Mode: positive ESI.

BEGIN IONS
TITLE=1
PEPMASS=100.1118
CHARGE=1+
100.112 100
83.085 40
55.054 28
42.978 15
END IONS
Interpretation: Main product ions: 83.085 C6H11+, 55.054 C4H7+. Composition C6H14N+; not identified further. Retention time: 38 s. Energy setting: 50.

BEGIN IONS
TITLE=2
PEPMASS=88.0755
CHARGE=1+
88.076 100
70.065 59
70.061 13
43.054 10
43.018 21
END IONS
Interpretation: Assigned ions: 70.065 C4H8N+, 43.018 C2H3O+. C4H10NO+; most likely C4H9NO as [M+H]+. No structure assigned. Retention time: 43 s. Energy setting: 50.
Candidates for C4H9NO [M+H]+, with the chance of each: Dimethylacetamide, CC(=O)N(C)C (0.12); 2-(1-Aziridinyl)ethanol, OCCN1CC1 (0.09); 3-aminobutan-2-one, CC(=O)C(C)N (0.04); pyrrolidin-3-ol, OC1CCNC1 (0.03); other (0.72)

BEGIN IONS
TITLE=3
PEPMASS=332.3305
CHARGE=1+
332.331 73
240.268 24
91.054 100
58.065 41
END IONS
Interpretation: Fragment formulas: 240.268 C16H34N+, 91.054 C7H7+, 58.065 C3H8N+. [M]+ of C23H42N: Benzyl-dimethyl-tetradecylammonium, CCCCCCCCCCCCCC[N+](C)(C)Cc1ccccc1, or an isomer much like it. Retention time: 48 s. Energy setting: 50.
Candidates for C23H42N [M]+, with the chance of each: Benzyl-dimethyl-tetradecylammonium, CCCCCCCCCCCCCC[N+](C)(C)Cc1ccccc1 (0.97); other (0.03)

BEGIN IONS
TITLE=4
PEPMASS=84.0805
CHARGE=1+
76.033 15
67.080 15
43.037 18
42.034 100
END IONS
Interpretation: Composition C5H10N+; not identified further. Possibly formed in the source. Retention time: 37 s. Energy setting: 50.

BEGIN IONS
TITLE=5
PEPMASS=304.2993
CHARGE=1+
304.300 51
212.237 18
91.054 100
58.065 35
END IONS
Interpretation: Fragment formulas: 212.237 C14H30N+, 91.054 C7H7+, 58.065 C3H8N+. [M]+ of C21H38N: Benzododecinium, CCCCCCCCCCCC[N+](C)(C)Cc1ccccc1, or an isomer much like it. Retention time: 48 s. Energy setting: 50.
Candidates for C21H38N [M]+, with the chance of each: Benzododecinium, CCCCCCCCCCCC[N+](C)(C)Cc1ccccc1 (0.97); other (0.03)

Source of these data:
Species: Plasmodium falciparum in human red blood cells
Instrument: Thermo Orbitrap Exploris 240
Treatment: vehicle (DMSO)
Time: 12 h
Health: infected
Material: red blood cells
Strain: PfD7-GFP
Sample: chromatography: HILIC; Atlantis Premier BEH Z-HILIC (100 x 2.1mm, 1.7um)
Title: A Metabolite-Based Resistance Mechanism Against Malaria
